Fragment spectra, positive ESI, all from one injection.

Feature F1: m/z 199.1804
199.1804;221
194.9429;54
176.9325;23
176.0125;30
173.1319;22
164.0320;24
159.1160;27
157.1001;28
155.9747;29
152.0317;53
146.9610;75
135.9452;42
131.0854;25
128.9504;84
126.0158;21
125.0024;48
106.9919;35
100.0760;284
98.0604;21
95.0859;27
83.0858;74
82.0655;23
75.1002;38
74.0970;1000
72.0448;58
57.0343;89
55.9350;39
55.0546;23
Ion C11H23N2O+, likely [M+H]+ of C11H22N2O; structure open. Likely class: Organic carbonic acids and derivatives. (p = 0.96). Retention 5.6 min.
Fragment ions: 57.0343 = C3H5O+; 72.0448 = C3H6NO+; 74.0970 = C4H12N+; 83.0858 = C6H11+; 100.0760 = C5H10NO+ loss of C6H13N; 199.1804 = C11H23N2O+ precursor
Candidates for C11H22N2O [M+H]+, with the chance of each: 45% 3-cyclohexyl-1,1-diethylurea, CCN(CC)C(=O)NC1CCCCC1; 55% not listed

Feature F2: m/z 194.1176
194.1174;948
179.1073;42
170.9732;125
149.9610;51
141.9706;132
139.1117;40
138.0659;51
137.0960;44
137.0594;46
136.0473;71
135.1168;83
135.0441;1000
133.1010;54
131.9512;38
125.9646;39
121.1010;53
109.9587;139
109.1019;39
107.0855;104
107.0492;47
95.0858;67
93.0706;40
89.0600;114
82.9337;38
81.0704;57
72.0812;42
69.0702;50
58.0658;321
Composition C11H16NO2+; not identified further. (p = 0.96). Retention 5.8 min.
Fragment ions: 58.0658 = C3H8N+; 69.0702 = C5H9+; 72.0812 = C4H10N+; 81.0704 = C6H9+; 93.0706 = C7H9+; 95.0858 = C7H11+ loss of C4H5NO2; 107.0492 = C7H7O+ loss of C4H9NO; 107.0855 = C8H11+ loss of C3H5NO2; 135.0441 = C8H7O2+ loss of C3H9N; 135.1168 = C10H15+ loss of CHNO2; 137.0594 = C8H9O2+ loss of C3H7N; 137.0960 = C9H13O+ loss of C2H3NO; 194.1174 = C11H16NO2+ precursor

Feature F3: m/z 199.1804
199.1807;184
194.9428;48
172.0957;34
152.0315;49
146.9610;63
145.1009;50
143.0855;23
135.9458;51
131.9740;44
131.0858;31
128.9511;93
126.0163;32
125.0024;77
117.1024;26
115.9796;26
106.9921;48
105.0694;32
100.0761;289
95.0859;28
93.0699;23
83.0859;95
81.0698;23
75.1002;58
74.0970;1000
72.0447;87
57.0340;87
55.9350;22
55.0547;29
Ion C11H23N2O+, likely [M+H]+ of C11H22N2O; structure open. Likely class: Organic carbonic acids and derivatives. (p = 0.97). Retention 5.8 min.
Fragment ions: 57.0340 = C3H5O+; 72.0447 = C3H6NO+; 74.0970 = C4H12N+; 83.0859 = C6H11+; 100.0761 = C5H10NO+ loss of C6H13N; 199.1807 = C11H23N2O+ precursor
Candidates for C11H22N2O [M+H]+, with the chance of each: 45% 3-cyclohexyl-1,1-diethylurea, CCN(CC)C(=O)NC1CCCCC1; 55% not listed

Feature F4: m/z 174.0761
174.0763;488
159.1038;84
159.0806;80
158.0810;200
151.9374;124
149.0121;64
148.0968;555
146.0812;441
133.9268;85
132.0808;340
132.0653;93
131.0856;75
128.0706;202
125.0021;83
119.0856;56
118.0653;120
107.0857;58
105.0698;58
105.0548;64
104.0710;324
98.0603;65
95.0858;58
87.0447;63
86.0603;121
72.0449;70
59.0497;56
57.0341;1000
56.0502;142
Composition C7H12NO4+; not identified further. (p = 0.98). Retention 5.6 min.
Fragment ions: 56.0502 = C3H6N+; 57.0341 = C3H5O+; 59.0497 = C3H7O+; 72.0449 = C3H6NO+; 86.0603 = C4H8NO+ loss of C3H4O3; 87.0447 = C4H7O2+ loss of C3H5NO2; 98.0603 = C5H8NO+ loss of C2H4O3; 104.0710 = C4H10NO2+ loss of C3H2O2; 105.0548 = C4H9O3+ loss of C3H3NO; 128.0706 = C6H10NO2+ loss of CH2O2; 132.0653 = C5H10NO3+ loss of C2H2O; 146.0812 = C6H12NO3+ loss of CO; 174.0763 = C7H12NO4+ precursor

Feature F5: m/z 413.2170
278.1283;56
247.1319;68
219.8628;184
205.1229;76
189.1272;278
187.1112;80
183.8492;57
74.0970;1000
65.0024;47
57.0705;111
Unassigned. Retention 5.4 min.

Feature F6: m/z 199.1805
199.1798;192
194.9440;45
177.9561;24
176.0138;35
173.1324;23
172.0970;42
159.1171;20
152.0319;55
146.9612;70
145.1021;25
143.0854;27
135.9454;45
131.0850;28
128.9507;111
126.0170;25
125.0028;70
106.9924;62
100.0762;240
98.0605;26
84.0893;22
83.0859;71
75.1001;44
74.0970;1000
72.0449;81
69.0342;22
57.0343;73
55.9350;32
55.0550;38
Ion C11H23N2O+, likely [M+H]+ of C11H22N2O; structure open. Likely class: Organic carbonic acids and derivatives. (p = 0.96). Retention 5.7 min.
Fragment ions: 57.0343 = C3H5O+; 72.0449 = C3H6NO+; 74.0970 = C4H12N+; 83.0859 = C6H11+; 100.0762 = C5H10NO+ loss of C6H13N; 199.1798 = C11H23N2O+ precursor
Candidates for C11H22N2O [M+H]+, with the chance of each: 45% 3-cyclohexyl-1,1-diethylurea, CCN(CC)C(=O)NC1CCCCC1; 55% not listed

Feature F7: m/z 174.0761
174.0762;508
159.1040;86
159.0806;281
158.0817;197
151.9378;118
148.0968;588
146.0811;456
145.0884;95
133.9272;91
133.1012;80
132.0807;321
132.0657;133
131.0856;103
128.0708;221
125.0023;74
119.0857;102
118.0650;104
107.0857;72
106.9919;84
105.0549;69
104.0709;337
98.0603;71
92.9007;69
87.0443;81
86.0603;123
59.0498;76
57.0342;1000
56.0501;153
Composition C7H12NO4+; not identified further. (p = 0.98). Retention 5.7 min.
Fragment ions: 56.0501 = C3H6N+; 57.0342 = C3H5O+; 59.0498 = C3H7O+; 86.0603 = C4H8NO+ loss of C3H4O3; 87.0443 = C4H7O2+ loss of C3H5NO2; 98.0603 = C5H8NO+ loss of C2H4O3; 104.0709 = C4H10NO2+ loss of C3H2O2; 105.0549 = C4H9O3+ loss of C3H3NO; 128.0708 = C6H10NO2+ loss of CH2O2; 132.0657 = C5H10NO3+ loss of C2H2O; 146.0811 = C6H12NO3+ loss of CO; 174.0762 = C7H12NO4+ precursor

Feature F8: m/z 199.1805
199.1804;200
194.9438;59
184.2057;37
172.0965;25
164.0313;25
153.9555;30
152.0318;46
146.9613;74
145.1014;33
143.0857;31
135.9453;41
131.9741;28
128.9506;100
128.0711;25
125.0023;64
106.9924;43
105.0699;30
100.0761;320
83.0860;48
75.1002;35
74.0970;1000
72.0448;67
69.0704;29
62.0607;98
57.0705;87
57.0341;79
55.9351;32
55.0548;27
Ion C11H23N2O+, likely [M+H]+ of C11H22N2O; structure open. Likely class: Organic carbonic acids and derivatives. (p = 0.96). Retention 5.4 min.
Fragment ions: 57.0341 = C3H5O+; 57.0705 = C4H9+; 62.0607 = C2H8NO+; 72.0448 = C3H6NO+; 74.0970 = C4H12N+; 83.0860 = C6H11+; 100.0761 = C5H10NO+ loss of C6H13N; 199.1804 = C11H23N2O+ precursor
Candidates for C11H22N2O [M+H]+, with the chance of each: 45% 3-cyclohexyl-1,1-diethylurea, CCN(CC)C(=O)NC1CCCCC1; 55% not listed

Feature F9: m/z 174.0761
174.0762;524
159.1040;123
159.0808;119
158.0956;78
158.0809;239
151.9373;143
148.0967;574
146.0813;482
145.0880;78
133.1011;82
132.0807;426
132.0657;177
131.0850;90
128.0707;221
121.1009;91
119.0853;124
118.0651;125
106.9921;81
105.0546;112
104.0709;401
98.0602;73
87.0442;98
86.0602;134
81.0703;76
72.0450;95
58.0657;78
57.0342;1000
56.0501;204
Composition C7H12NO4+; not identified further. (p = 0.98). Retention 5.8 min.
Fragment ions: 56.0501 = C3H6N+; 57.0342 = C3H5O+; 58.0657 = C3H8N+; 72.0450 = C3H6NO+; 81.0703 = C6H9+ loss of CH3NO4; 86.0602 = C4H8NO+ loss of C3H4O3; 87.0442 = C4H7O2+ loss of C3H5NO2; 98.0602 = C5H8NO+ loss of C2H4O3; 104.0709 = C4H10NO2+ loss of C3H2O2; 105.0546 = C4H9O3+ loss of C3H3NO; 128.0707 = C6H10NO2+ loss of CH2O2; 132.0657 = C5H10NO3+ loss of C2H2O; 146.0813 = C6H12NO3+ loss of CO; 174.0762 = C7H12NO4+ precursor

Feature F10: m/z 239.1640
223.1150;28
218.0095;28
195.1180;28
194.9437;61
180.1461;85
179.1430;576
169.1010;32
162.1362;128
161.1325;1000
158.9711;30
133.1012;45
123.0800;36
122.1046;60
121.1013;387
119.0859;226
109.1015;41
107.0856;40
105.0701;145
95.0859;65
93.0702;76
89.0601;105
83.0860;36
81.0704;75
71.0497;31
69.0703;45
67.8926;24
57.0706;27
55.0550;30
Ion C14H23O3+, likely [M+H]+ of C14H22O3; structure open. (p = 0.92). Retention 5.5 min.
Fragment ions: 69.0703 = C5H9+; 81.0704 = C6H9+; 93.0702 = C7H9+; 95.0859 = C7H11+; 105.0701 = C8H9+; 109.1015 = C8H13+; 119.0859 = C9H11+; 161.1325 = C12H17+ loss of C2H6O3; 179.1430 = C12H19O+ loss of C2H4O2

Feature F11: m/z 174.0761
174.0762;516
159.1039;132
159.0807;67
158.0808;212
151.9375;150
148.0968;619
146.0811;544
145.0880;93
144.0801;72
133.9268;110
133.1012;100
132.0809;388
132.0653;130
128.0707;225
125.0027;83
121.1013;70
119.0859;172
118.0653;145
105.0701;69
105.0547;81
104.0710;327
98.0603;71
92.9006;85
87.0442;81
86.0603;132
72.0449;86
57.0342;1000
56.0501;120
Composition C7H12NO4+; not identified further. (p = 0.98). Retention 5.5 min.
Fragment ions: 56.0501 = C3H6N+; 57.0342 = C3H5O+; 72.0449 = C3H6NO+; 86.0603 = C4H8NO+ loss of C3H4O3; 87.0442 = C4H7O2+ loss of C3H5NO2; 98.0603 = C5H8NO+ loss of C2H4O3; 104.0710 = C4H10NO2+ loss of C3H2O2; 105.0547 = C4H9O3+ loss of C3H3NO; 128.0707 = C6H10NO2+ loss of CH2O2; 132.0653 = C5H10NO3+ loss of C2H2O; 146.0811 = C6H12NO3+ loss of CO; 174.0762 = C7H12NO4+ precursor

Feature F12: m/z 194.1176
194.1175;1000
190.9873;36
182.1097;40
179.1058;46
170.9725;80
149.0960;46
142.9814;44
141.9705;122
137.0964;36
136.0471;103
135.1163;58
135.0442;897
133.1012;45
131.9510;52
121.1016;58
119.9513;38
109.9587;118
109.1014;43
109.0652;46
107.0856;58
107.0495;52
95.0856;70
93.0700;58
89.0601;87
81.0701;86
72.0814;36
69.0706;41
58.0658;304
Composition C11H16NO2+; not identified further. (p = 0.96). Retention 5.5 min.
Fragment ions: 58.0658 = C3H8N+; 69.0706 = C5H9+; 72.0814 = C4H10N+; 81.0701 = C6H9+; 93.0700 = C7H9+; 95.0856 = C7H11+ loss of C4H5NO2; 107.0495 = C7H7O+ loss of C4H9NO; 107.0856 = C8H11+ loss of C3H5NO2; 109.0652 = C7H9O+ loss of C4H7NO; 109.1014 = C8H13+ loss of C3H3NO2; 135.0442 = C8H7O2+ loss of C3H9N; 135.1163 = C10H15+ loss of CHNO2; 149.0960 = C10H13O+ loss of CH3NO; 194.1175 = C11H16NO2+ precursor

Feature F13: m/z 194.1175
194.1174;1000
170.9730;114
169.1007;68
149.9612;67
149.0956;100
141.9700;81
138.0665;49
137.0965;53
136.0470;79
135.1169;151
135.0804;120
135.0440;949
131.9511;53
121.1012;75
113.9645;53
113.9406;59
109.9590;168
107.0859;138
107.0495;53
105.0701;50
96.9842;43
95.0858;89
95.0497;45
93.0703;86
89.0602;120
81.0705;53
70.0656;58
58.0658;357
Composition C11H16NO2+; not identified further. (p = 0.99). Retention 5.9 min.
Fragment ions: 81.0705 = C6H9+; 93.0703 = C7H9+; 95.0497 = C6H7O+ loss of C5H9NO; 95.0858 = C7H11+ loss of C4H5NO2; 105.0701 = C8H9+ loss of C3H7NO2; 107.0495 = C7H7O+ loss of C4H9NO; 107.0859 = C8H11+ loss of C3H5NO2; 135.0440 = C8H7O2+ loss of C3H9N; 135.0804 = C9H11O+ loss of C2H5NO; 135.1169 = C10H15+ loss of CHNO2; 137.0965 = C9H13O+ loss of C2H3NO; 149.0956 = C10H13O+ loss of CH3NO; 194.1174 = C11H16NO2+ precursor

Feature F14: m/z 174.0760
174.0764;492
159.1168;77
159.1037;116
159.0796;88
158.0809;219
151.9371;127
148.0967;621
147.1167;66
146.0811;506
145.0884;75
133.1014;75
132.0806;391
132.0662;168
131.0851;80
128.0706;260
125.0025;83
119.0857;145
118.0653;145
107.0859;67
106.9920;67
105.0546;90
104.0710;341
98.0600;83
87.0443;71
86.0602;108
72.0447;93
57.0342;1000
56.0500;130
Composition C7H12NO4+; not identified further. (p = 0.98). Retention 5.9 min.
Fragment ions: 56.0500 = C3H6N+; 57.0342 = C3H5O+; 72.0447 = C3H6NO+; 86.0602 = C4H8NO+ loss of C3H4O3; 87.0443 = C4H7O2+ loss of C3H5NO2; 98.0600 = C5H8NO+ loss of C2H4O3; 104.0710 = C4H10NO2+ loss of C3H2O2; 105.0546 = C4H9O3+ loss of C3H3NO; 128.0706 = C6H10NO2+ loss of CH2O2; 132.0662 = C5H10NO3+ loss of C2H2O; 146.0811 = C6H12NO3+ loss of CO; 174.0764 = C7H12NO4+ precursor

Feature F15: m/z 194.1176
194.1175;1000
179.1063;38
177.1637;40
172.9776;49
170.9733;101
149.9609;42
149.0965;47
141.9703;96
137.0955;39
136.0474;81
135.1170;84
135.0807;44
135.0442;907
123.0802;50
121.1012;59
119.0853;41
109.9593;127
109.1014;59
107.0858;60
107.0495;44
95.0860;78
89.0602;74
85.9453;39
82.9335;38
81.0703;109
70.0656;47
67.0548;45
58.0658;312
Composition C11H16NO2+; not identified further. (p = 0.99). Retention 5.6 min.
Fragment ions: 58.0658 = C3H8N+; 67.0548 = C5H7+; 70.0656 = C4H8N+; 81.0703 = C6H9+; 95.0860 = C7H11+ loss of C4H5NO2; 107.0495 = C7H7O+ loss of C4H9NO; 107.0858 = C8H11+ loss of C3H5NO2; 109.1014 = C8H13+ loss of C3H3NO2; 119.0853 = C9H11+ loss of C2H5NO2; 123.0802 = C8H11O+ loss of C3H5NO; 135.0442 = C8H7O2+ loss of C3H9N; 135.0807 = C9H11O+ loss of C2H5NO; 135.1170 = C10H15+ loss of CHNO2; 137.0955 = C9H13O+ loss of C2H3NO; 149.0965 = C10H13O+ loss of CH3NO; 194.1175 = C11H16NO2+ precursor
Candidates, with the chance of each: 16% (4-carboxyphenyl)methyl-trimethylazanium, C[N+](C)(C)Cc1ccc(C(=O)O)cc1 as [M]+; 3% 1,3-Benzodioxolylbutanamine, CCC(N)Cc1ccc2c(c1)OCO2 as [M+H]+; 81% not listed

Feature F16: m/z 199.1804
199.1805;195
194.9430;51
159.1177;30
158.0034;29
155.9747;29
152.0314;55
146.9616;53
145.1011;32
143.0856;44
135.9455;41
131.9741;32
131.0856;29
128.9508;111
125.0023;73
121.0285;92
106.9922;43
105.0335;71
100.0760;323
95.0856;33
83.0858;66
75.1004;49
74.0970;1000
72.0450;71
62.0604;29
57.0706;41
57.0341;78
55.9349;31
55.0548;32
Ion C11H23N2O+, likely [M+H]+ of C11H22N2O; structure open. Likely class: Organic carbonic acids and derivatives. (p = 0.95). Retention 5.5 min.
Fragment ions: 57.0341 = C3H5O+; 57.0706 = C4H9+; 72.0450 = C3H6NO+; 74.0970 = C4H12N+; 83.0858 = C6H11+; 100.0760 = C5H10NO+ loss of C6H13N; 199.1805 = C11H23N2O+ precursor
Candidates for C11H22N2O [M+H]+, with the chance of each: 45% 3-cyclohexyl-1,1-diethylurea, CCN(CC)C(=O)NC1CCCCC1; 55% not listed

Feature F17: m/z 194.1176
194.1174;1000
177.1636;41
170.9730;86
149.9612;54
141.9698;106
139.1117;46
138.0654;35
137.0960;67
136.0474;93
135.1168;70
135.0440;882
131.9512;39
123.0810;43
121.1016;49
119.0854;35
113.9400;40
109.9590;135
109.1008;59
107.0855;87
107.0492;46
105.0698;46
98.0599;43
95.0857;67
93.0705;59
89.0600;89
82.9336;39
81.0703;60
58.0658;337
Composition C11H16NO2+; not identified further. (p = 0.96). Retention 5.7 min.
Fragment ions: 58.0658 = C3H8N+; 81.0703 = C6H9+; 93.0705 = C7H9+; 95.0857 = C7H11+ loss of C4H5NO2; 98.0599 = C5H8NO+ loss of C6H8O; 105.0698 = C8H9+ loss of C3H7NO2; 107.0492 = C7H7O+ loss of C4H9NO; 107.0855 = C8H11+ loss of C3H5NO2; 109.1008 = C8H13+ loss of C3H3NO2; 123.0810 = C8H11O+ loss of C3H5NO; 135.0440 = C8H7O2+ loss of C3H9N; 135.1168 = C10H15+ loss of CHNO2; 137.0960 = C9H13O+ loss of C2H3NO; 139.1117 = C9H15O+ loss of C2HNO; 194.1174 = C11H16NO2+ precursor

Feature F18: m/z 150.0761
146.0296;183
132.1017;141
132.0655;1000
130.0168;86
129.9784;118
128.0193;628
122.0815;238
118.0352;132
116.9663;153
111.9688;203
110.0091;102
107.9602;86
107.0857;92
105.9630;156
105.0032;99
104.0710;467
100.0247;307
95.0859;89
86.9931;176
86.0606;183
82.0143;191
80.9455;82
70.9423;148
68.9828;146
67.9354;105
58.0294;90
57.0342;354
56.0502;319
Ion C5H12NO4+, likely [M+H]+ of C5H11NO4; structure open. (p = 0.94). Retention 5.7 min.
Fragment ions: 56.0502 = C3H6N+ loss of C2H6O4; 57.0342 = C3H5O+ loss of C2H7NO3; 58.0294 = C2H4NO+ loss of C3H8O3; 86.0606 = C4H8NO+ loss of CH2O2 + H2O; 104.0710 = C4H10NO2+ loss of CH2O2; 122.0815 = C4H12NO3+ loss of CO; 132.0655 = C5H10NO3+ loss of H2O

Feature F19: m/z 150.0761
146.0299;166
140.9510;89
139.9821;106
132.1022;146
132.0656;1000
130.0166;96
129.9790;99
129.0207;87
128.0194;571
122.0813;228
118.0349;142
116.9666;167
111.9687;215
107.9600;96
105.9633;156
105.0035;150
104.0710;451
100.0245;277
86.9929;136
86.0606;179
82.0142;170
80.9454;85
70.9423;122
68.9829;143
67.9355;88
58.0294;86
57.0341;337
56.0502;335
Ion C5H12NO4+, likely [M+H]+ of C5H11NO4; structure open. (p = 0.94). Retention 5.6 min.
Fragment ions: 56.0502 = C3H6N+ loss of C2H6O4; 57.0341 = C3H5O+ loss of C2H7NO3; 58.0294 = C2H4NO+ loss of C3H8O3; 86.0606 = C4H8NO+ loss of CH2O2 + H2O; 104.0710 = C4H10NO2+ loss of CH2O2; 122.0813 = C4H12NO3+ loss of CO; 132.0656 = C5H10NO3+ loss of H2O

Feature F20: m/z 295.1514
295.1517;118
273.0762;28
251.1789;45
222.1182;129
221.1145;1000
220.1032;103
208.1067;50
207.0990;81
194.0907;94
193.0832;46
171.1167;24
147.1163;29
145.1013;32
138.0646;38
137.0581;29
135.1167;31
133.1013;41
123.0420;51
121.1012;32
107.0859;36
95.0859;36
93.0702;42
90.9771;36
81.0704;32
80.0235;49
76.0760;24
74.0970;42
No confident match or formula. Retention 5.8 min.

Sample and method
Source given for the study: environmental samples
MS platform: Q Exactive HF
Preparation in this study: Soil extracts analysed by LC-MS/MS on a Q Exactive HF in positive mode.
This injection: material: forest soil; setting: forest; method: positive mode LC-MS/MS, Q Exactive HF
Project: Tuebingen Forest Soil Meta-Metabolome
Repository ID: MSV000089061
